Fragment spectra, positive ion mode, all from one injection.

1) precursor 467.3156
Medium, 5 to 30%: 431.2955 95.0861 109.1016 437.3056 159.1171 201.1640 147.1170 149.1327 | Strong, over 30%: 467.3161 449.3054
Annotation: Ion formula C30H43O4+; adduct and structure open. Confidence 1.00. RT 354 s.
Peak formulas, by exact mass: 95.0861: C7H11+; 109.1016: C8H13+; 431.2955: C30H39O2+ loss of 2 H2O; 437.3056: C29H41O3+ loss of CH2O; 449.3054: C30H41O3+ loss of H2O; 467.3161: precursor

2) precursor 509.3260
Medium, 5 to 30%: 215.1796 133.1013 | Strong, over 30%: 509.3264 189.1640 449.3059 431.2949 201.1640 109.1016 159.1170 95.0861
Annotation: Ion formula probably C32H45O5+. Confidence 0.82. RT 355 s.
Peak formulas, by exact mass: 95.0861: C7H11+; 109.1016: C8H13+; 215.1796: C16H23+; 431.2949: C30H39O2+ loss of C2H6O3; 449.3059: C30H41O3+ loss of C2H4O2; 509.3264: precursor

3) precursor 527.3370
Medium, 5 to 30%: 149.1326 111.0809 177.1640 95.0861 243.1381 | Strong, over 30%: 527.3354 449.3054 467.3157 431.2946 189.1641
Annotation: Ion formula C32H47O6+; adduct and structure open. Confidence 0.99. RT 355 s.
Peak formulas, by exact mass: 95.0861: C7H11+; 111.0809: C7H11O+; 177.1640: C13H21+; 243.1381: C16H19O2+; 431.2946: C30H39O2+ loss of C2H8O4; 449.3054: C30H41O3+ loss of C2H6O3; 467.3157: C30H43O4+ loss of C2H4O2; 527.3354: precursor

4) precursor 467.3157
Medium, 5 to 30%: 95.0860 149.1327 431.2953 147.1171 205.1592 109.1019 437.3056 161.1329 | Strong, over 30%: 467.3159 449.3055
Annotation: Ion formula C30H43O4+; adduct and structure open. Confidence 1.00. RT 355 s.
Peak formulas, by exact mass: 95.0860: C7H11+; 109.1019: C8H13+; 431.2953: C30H39O2+ loss of 2 H2O; 437.3056: C29H41O3+ loss of CH2O; 449.3055: C30H41O3+ loss of H2O; 467.3159: precursor

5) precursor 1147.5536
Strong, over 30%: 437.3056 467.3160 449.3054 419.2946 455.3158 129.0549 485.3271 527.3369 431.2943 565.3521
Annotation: Ion formula C55H87O25+; adduct and structure open. Confidence 0.99. RT 355 s.
Peak formulas, by exact mass: 129.0549: C6H9O3+; 419.2946: C29H39O2+; 431.2943: C30H39O2+; 437.3056: C29H41O3+; 449.3054: C30H41O3+; 455.3158: C29H43O4+; 467.3160: C30H43O4+; 485.3271: C30H45O5+

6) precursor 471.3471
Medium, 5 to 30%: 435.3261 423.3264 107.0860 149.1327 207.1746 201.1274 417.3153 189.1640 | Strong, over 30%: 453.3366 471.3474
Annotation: Ion formula C30H47O4+; adduct and structure open. Likely class: Prenol lipids. Confidence 1.00. RT 356 s.
Peak formulas, by exact mass: 107.0860: C8H11+; 201.1274: C14H17O+; 207.1746: C14H23O+; 417.3153: C30H41O+ loss of 3 H2O; 423.3264: C29H43O2+ loss of CH4O2; 435.3261: C30H43O2+ loss of 2 H2O; 453.3366: C30H45O3+ loss of H2O; 471.3474: precursor

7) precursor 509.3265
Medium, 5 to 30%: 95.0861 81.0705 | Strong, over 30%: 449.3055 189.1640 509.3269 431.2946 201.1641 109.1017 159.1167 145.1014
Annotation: Ion formula probably C32H45O5+. Confidence 0.82. RT 356 s.
Peak formulas, by exact mass: 81.0705: C6H9+; 95.0861: C7H11+; 109.1017: C8H13+; 145.1014: C11H13+; 431.2946: C30H39O2+ loss of C2H6O3; 449.3055: C30H41O3+ loss of C2H4O2; 509.3269: precursor

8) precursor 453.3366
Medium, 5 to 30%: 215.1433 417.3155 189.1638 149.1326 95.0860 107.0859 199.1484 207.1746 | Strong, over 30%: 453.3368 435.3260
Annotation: Ion formula C30H45O3+; adduct and structure open. Confidence 1.00. RT 356 s.
Peak formulas, by exact mass: 95.0860: C7H11+; 107.0859: C8H11+; 199.1484: C15H19+; 207.1746: C14H23O+; 215.1433: C15H19O+; 417.3155: C30H41O+ loss of 2 H2O; 435.3260: C30H43O2+ loss of H2O; 453.3368: precursor

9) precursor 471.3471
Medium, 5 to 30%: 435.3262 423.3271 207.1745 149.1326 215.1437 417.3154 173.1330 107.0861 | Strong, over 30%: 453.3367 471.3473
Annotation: Ion formula C30H47O4+; adduct and structure open. Likely class: Prenol lipids. Confidence 1.00. RT 357 s.
Peak formulas, by exact mass: 107.0861: C8H11+; 207.1745: C14H23O+; 215.1437: C15H19O+; 417.3154: C30H41O+ loss of 3 H2O; 423.3271: C29H43O2+ loss of CH4O2; 435.3262: C30H43O2+ loss of 2 H2O; 453.3367: C30H45O3+ loss of H2O; 471.3473: precursor

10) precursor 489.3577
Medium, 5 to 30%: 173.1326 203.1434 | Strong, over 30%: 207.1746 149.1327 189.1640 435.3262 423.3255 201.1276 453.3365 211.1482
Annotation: Ion formula C30H49O5+; adduct and structure open. Confidence 1.00. RT 357 s.
Peak formulas, by exact mass: 201.1276: C14H17O+; 203.1434: C14H19O+; 207.1746: C14H23O+; 211.1482: C16H19+; 423.3255: C29H43O2+ loss of CH6O3; 435.3262: C30H43O2+ loss of 3 H2O; 453.3365: C30H45O3+ loss of 2 H2O

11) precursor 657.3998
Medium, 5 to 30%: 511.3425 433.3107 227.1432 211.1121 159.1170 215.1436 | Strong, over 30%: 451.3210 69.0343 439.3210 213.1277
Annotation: Ion formula C38H57O9+; adduct and structure open. Confidence 0.98. RT 357 s.
Peak formulas, by exact mass: 69.0343: C4H5O+; 211.1121: C15H15O+; 213.1277: C15H17O+; 215.1436: C15H19O+; 227.1432: C16H19O+; 433.3107: C30H41O2+; 439.3210: C29H43O3+; 451.3210: C30H43O3+; 511.3425: C32H47O5+

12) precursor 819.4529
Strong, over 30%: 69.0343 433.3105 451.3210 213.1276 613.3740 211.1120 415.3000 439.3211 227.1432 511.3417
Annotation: Ion formula C44H67O14+; adduct and structure open. Confidence 0.97. RT 357 s.
Peak formulas, by exact mass: 69.0343: C4H5O+; 211.1120: C15H15O+; 213.1276: C15H17O+; 227.1432: C16H19O+; 415.3000: C30H39O+; 433.3105: C30H41O2+; 439.3211: C29H43O3+; 451.3210: C30H43O3+; 511.3417: C32H47O5+; 613.3740: C36H53O8+

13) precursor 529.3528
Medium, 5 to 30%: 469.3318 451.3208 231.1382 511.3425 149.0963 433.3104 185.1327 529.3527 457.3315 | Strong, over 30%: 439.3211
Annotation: Ion formula C32H49O6+; adduct and structure open. Confidence 1.00. RT 357 s.
Peak formulas, by exact mass: 149.0963: C10H13O+; 185.1327: C14H17+; 231.1382: C15H19O2+; 433.3104: C30H41O2+ loss of C2H8O4; 439.3211: C29H43O3+ loss of C3H6O3; 451.3208: C30H43O3+ loss of C2H6O3; 457.3315: C29H45O4+ loss of C3H4O2; 469.3318: C30H45O4+ loss of C2H4O2; 511.3425: C32H47O5+ loss of H2O; 529.3527: precursor

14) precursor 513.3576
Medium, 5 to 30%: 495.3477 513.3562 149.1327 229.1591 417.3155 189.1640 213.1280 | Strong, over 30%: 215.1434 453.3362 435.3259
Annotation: Ion formula C32H49O5+; adduct and structure open. Possibly formed in the source. Confidence 1.00. RT 357 s.
Peak formulas, by exact mass: 213.1280: C15H17O+; 215.1434: C15H19O+; 229.1591: C16H21O+; 417.3155: C30H41O+ loss of C2H8O4; 435.3259: C30H43O2+ loss of C2H6O3; 453.3362: C30H45O3+ loss of C2H4O2; 495.3477: C32H47O4+ loss of H2O; 513.3562: precursor

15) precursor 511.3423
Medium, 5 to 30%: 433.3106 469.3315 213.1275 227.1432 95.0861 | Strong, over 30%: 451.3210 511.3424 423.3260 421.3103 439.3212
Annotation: Ion formula C32H47O5+; adduct and structure open. Confidence 1.00. RT 357 s.
Peak formulas, by exact mass: 95.0861: C7H11+; 213.1275: C15H17O+; 227.1432: C16H19O+; 421.3103: C29H41O2+ loss of C3H6O3; 423.3260: C29H43O2+ loss of C3H4O3; 433.3106: C30H41O2+ loss of C2H6O3; 439.3212: C29H43O3+ loss of C3H4O2; 451.3210: C30H43O3+ loss of C2H4O2; 469.3315: C30H45O4+ loss of C2H2O; 511.3424: precursor

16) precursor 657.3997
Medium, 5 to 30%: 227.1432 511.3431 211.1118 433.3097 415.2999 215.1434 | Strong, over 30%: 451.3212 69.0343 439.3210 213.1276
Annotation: Ion formula C38H57O9+; adduct and structure open. Confidence 0.98. RT 358 s.
Peak formulas, by exact mass: 69.0343: C4H5O+; 211.1118: C15H15O+; 213.1276: C15H17O+; 215.1434: C15H19O+; 227.1432: C16H19O+; 415.2999: C30H39O+; 433.3097: C30H41O2+; 439.3210: C29H43O3+; 451.3212: C30H43O3+; 511.3431: C32H47O5+

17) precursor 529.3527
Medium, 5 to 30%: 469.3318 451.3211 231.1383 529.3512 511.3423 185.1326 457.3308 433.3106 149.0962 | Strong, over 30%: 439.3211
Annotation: Ion formula C32H49O6+; adduct and structure open. Confidence 1.00. RT 358 s.
Peak formulas, by exact mass: 149.0962: C10H13O+; 185.1326: C14H17+; 231.1383: C15H19O2+; 433.3106: C30H41O2+ loss of C2H8O4; 439.3211: C29H43O3+ loss of C3H6O3; 451.3211: C30H43O3+ loss of C2H6O3; 457.3308: C29H45O4+ loss of C3H4O2; 469.3318: C30H45O4+ loss of C2H4O2; 511.3423: C32H47O5+ loss of H2O; 529.3512: precursor

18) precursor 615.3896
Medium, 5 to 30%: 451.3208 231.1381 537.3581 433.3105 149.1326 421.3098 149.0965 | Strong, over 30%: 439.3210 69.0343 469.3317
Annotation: Ion formula C36H55O8+; adduct and structure open. Confidence 0.98. RT 358 s.
Peak formulas, by exact mass: 69.0343: C4H5O+; 149.0965: C10H13O+; 231.1381: C15H19O2+; 421.3098: C29H41O2+; 433.3105: C30H41O2+; 439.3210: C29H43O3+; 451.3208: C30H43O3+; 469.3317: C30H45O4+; 537.3581: C34H49O5+ loss of C2H6O3

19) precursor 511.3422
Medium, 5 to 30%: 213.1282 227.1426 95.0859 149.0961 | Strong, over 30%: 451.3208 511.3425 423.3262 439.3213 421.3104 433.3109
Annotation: Ion formula C32H47O5+; adduct and structure open. Confidence 1.00. RT 358 s.
Peak formulas, by exact mass: 95.0859: C7H11+; 149.0961: C10H13O+; 213.1282: C15H17O+; 227.1426: C16H19O+; 421.3104: C29H41O2+ loss of C3H6O3; 423.3262: C29H43O2+ loss of C3H4O3; 433.3109: C30H41O2+ loss of C2H6O3; 439.3213: C29H43O3+ loss of C3H4O2; 451.3208: C30H43O3+ loss of C2H4O2; 511.3425: precursor

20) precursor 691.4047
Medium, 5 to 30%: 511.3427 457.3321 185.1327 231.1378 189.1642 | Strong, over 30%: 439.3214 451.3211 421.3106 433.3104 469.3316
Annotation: Ion formula C38H59O11+; adduct and structure open. Confidence 1.00. RT 358 s.
Peak formulas, by exact mass: 185.1327: C14H17+; 231.1378: C15H19O2+; 421.3106: C29H41O2+; 433.3104: C30H41O2+; 439.3214: C29H43O3+; 451.3211: C30H43O3+; 457.3321: C29H45O4+; 469.3316: C30H45O4+; 511.3427: C32H47O5+

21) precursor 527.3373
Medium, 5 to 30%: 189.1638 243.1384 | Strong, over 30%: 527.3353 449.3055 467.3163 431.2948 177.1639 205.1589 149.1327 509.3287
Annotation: Ion formula C32H47O6+; adduct and structure open. Confidence 0.99. RT 359 s.
Peak formulas, by exact mass: 177.1639: C13H21+; 243.1384: C16H19O2+; 431.2948: C30H39O2+ loss of C2H8O4; 449.3055: C30H41O3+ loss of C2H6O3; 467.3163: C30H43O4+ loss of C2H4O2; 509.3287: C32H45O5+ loss of H2O; 527.3353: precursor

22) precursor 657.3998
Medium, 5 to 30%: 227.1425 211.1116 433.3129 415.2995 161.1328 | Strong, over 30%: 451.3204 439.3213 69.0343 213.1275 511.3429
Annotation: Ion formula C38H57O9+; adduct and structure open. Confidence 0.98. RT 359 s.
Peak formulas, by exact mass: 69.0343: C4H5O+; 211.1116: C15H15O+; 213.1275: C15H17O+; 227.1425: C16H19O+; 415.2995: C30H39O+; 439.3213: C29H43O3+; 451.3204: C30H43O3+; 511.3429: C32H47O5+

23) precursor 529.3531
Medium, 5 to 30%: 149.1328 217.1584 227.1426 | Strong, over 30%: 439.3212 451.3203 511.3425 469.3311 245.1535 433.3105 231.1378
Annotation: Ion formula C32H49O6+; adduct and structure open. Confidence 1.00. RT 359 s.
Peak formulas, by exact mass: 217.1584: C15H21O+; 227.1426: C16H19O+; 231.1378: C15H19O2+; 245.1535: C16H21O2+; 433.3105: C30H41O2+ loss of C2H8O4; 439.3212: C29H43O3+ loss of C3H6O3; 451.3203: C30H43O3+ loss of C2H6O3; 469.3311: C30H45O4+ loss of C2H4O2; 511.3425: C32H47O5+ loss of H2O

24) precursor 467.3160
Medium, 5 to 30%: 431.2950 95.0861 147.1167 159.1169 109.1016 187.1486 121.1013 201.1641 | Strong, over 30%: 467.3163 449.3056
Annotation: Ion formula C30H43O4+; adduct and structure open. Confidence 1.00. RT 359 s.
Peak formulas, by exact mass: 95.0861: C7H11+; 109.1016: C8H13+; 431.2950: C30H39O2+ loss of 2 H2O; 449.3056: C30H41O3+ loss of H2O; 467.3163: precursor

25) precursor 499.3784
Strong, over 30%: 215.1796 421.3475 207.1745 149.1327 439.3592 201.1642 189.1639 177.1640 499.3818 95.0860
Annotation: Ion formula C32H51O4+; adduct and structure open. Likely class: Prenol lipids. Confidence 1.00. RT 359 s.
Peak formulas, by exact mass: 95.0860: C7H11+; 177.1640: C13H21+; 207.1745: C14H23O+; 215.1796: C16H23+; 421.3475: C30H45O+ loss of C2H6O3; 439.3592: C30H47O2+ loss of C2H4O2; 499.3818: precursor

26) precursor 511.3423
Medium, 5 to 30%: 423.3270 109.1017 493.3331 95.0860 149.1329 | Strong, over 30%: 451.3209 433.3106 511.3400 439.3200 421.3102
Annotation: Ion formula C32H47O5+; adduct and structure open. Confidence 1.00. RT 360 s.
Peak formulas, by exact mass: 95.0860: C7H11+; 109.1017: C8H13+; 421.3102: C29H41O2+ loss of C3H6O3; 423.3270: C29H43O2+ loss of C3H4O3; 433.3106: C30H41O2+ loss of C2H6O3; 439.3200: C29H43O3+ loss of C3H4O2; 451.3209: C30H43O3+ loss of C2H4O2; 493.3331: C32H45O4+ loss of H2O; 511.3400: precursor

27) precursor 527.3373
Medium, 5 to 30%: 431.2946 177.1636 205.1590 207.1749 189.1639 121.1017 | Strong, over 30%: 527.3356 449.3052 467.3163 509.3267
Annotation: Ion formula C32H47O6+; adduct and structure open. Confidence 0.99. RT 360 s.
Peak formulas, by exact mass: 177.1636: C13H21+; 207.1749: C14H23O+; 431.2946: C30H39O2+ loss of C2H8O4; 449.3052: C30H41O3+ loss of C2H6O3; 467.3163: C30H43O4+ loss of C2H4O2; 509.3267: C32H45O5+ loss of H2O; 527.3356: precursor

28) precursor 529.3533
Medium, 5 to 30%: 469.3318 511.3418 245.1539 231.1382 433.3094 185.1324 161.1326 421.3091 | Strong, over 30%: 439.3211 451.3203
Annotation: Ion formula C32H49O6+; adduct and structure open. Confidence 1.00. RT 360 s.
Peak formulas, by exact mass: 185.1324: C14H17+; 231.1382: C15H19O2+; 245.1539: C16H21O2+; 421.3091: C29H41O2+; 433.3094: C30H41O2+ loss of C2H8O4; 439.3211: C29H43O3+ loss of C3H6O3; 451.3203: C30H43O3+ loss of C2H6O3; 469.3318: C30H45O4+ loss of C2H4O2; 511.3418: C32H47O5+ loss of H2O

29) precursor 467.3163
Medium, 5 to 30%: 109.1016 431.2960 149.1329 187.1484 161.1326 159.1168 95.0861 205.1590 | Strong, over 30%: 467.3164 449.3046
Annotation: Ion formula C30H43O4+; adduct and structure open. Confidence 1.00. RT 360 s.
Peak formulas, by exact mass: 95.0861: C7H11+; 109.1016: C8H13+; 431.2960: C30H39O2+ loss of 2 H2O; 449.3046: C30H41O3+ loss of H2O; 467.3164: precursor

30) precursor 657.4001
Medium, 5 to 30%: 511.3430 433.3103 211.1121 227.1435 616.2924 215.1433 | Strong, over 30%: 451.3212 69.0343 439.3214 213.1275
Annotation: Ion formula C38H57O9+; adduct and structure open. Confidence 0.98. RT 360 s.
Peak formulas, by exact mass: 69.0343: C4H5O+; 211.1121: C15H15O+; 213.1275: C15H17O+; 215.1433: C15H19O+; 227.1435: C16H19O+; 433.3103: C30H41O2+; 439.3214: C29H43O3+; 451.3212: C30H43O3+; 511.3430: C32H47O5+

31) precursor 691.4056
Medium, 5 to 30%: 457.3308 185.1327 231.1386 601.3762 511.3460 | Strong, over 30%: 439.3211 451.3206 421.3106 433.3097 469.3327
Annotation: Ion formula C38H59O11+; adduct and structure open. Confidence 1.00. RT 361 s.
Peak formulas, by exact mass: 185.1327: C14H17+; 231.1386: C15H19O2+; 421.3106: C29H41O2+; 433.3097: C30H41O2+; 439.3211: C29H43O3+; 451.3206: C30H43O3+; 457.3308: C29H45O4+; 469.3327: C30H45O4+; 511.3460: C25H51O10+; 601.3762: C35H53O8+ loss of C3H6O3

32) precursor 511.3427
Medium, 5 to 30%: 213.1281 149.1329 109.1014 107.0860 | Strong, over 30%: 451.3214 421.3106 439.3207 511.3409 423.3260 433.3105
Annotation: Ion formula C32H47O5+; adduct and structure open. Confidence 1.00. RT 361 s.
Peak formulas, by exact mass: 107.0860: C8H11+; 109.1014: C8H13+; 213.1281: C15H17O+; 421.3106: C29H41O2+ loss of C3H6O3; 423.3260: C29H43O2+ loss of C3H4O3; 433.3105: C30H41O2+ loss of C2H6O3; 439.3207: C29H43O3+ loss of C3H4O2; 451.3214: C30H43O3+ loss of C2H4O2; 511.3409: precursor

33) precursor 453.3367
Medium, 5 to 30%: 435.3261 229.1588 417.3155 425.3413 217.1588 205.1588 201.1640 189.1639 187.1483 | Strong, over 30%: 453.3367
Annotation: Ion formula C30H45O3+; adduct and structure open. Likely class: Prenol lipids. Confidence 0.99. RT 361 s.
Peak formulas, by exact mass: 217.1588: C15H21O+; 229.1588: C16H21O+; 417.3155: C30H41O+ loss of 2 H2O; 425.3413: C29H45O2+ loss of CO; 435.3261: C30H43O2+ loss of H2O; 453.3367: precursor

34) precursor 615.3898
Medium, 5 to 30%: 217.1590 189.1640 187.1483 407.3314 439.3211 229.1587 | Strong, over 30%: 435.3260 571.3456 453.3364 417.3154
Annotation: Ion formula C36H55O8+; adduct and structure open. Confidence 0.96. RT 361 s.
Peak formulas, by exact mass: 217.1590: C15H21O+; 229.1587: C16H21O+; 407.3314: C29H43O+; 417.3154: C30H41O+; 435.3260: C30H43O2+; 439.3211: C29H43O3+; 453.3364: C30H45O3+

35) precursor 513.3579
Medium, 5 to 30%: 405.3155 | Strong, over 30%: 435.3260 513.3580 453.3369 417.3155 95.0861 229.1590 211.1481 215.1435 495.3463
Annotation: Ion formula C32H49O5+; adduct and structure open. Confidence 1.00. RT 362 s.
Peak formulas, by exact mass: 95.0861: C7H11+; 211.1481: C16H19+; 215.1435: C15H19O+; 229.1590: C16H21O+; 405.3155: C29H41O+; 417.3155: C30H41O+ loss of C2H8O4; 435.3260: C30H43O2+ loss of C2H6O3; 453.3369: C30H45O3+ loss of C2H4O2; 495.3463: C32H47O4+ loss of H2O; 513.3580: precursor

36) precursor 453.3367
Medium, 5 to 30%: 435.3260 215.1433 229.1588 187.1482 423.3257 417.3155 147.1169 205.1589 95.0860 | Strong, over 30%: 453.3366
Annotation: Ion formula C30H45O3+; adduct and structure open. Confidence 1.00. RT 362 s.
Peak formulas, by exact mass: 95.0860: C7H11+; 215.1433: C15H19O+; 229.1588: C16H21O+; 417.3155: C30H41O+ loss of 2 H2O; 423.3257: C29H43O2+ loss of CH2O; 435.3260: C30H43O2+ loss of H2O; 453.3366: precursor

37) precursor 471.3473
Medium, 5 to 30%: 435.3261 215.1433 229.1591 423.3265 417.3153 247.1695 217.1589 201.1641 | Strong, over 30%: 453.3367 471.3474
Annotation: Ion formula C30H47O4+; adduct and structure open. Likely class: Prenol lipids. Confidence 1.00. RT 363 s.
Peak formulas, by exact mass: 215.1433: C15H19O+; 217.1589: C15H21O+; 229.1591: C16H21O+; 247.1695: C16H23O2+; 417.3153: C30H41O+ loss of 3 H2O; 423.3265: C29H43O2+ loss of CH4O2; 435.3261: C30H43O2+ loss of 2 H2O; 453.3367: C30H45O3+ loss of H2O; 471.3474: precursor

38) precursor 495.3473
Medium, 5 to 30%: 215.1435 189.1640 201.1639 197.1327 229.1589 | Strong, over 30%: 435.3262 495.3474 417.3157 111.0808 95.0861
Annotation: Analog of 2a-Acetoxy-3,22-stictandione (CC(=O)OC1CC2(C)C(CCC3(C)C2CCC2C4(C)CCC(C)(C)C(=O)C4CCC23C)C(C)(C)C1=O); mass difference -4.0313, -H4. Ion C32H47O4+, neutral C32H46O4. The scaffold is a hypothesis. May be an in-source fragment of scan 35. RT 363 s.
Peak formulas, by exact mass: 95.0861: C7H11+; 111.0808: C7H11O+; 197.1327: C15H17+; 215.1435: C15H19O+; 229.1589: C16H21O+; 417.3157: C30H41O+ loss of C2H6O3; 435.3262: C30H43O2+ loss of C2H4O2; 495.3474: precursor

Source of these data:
Organism or sample type: Jeffersonia diphylla
Instrument: Orbitrap Fusion
Setting: botanical garden, adult live plants
Material: leaf
Study: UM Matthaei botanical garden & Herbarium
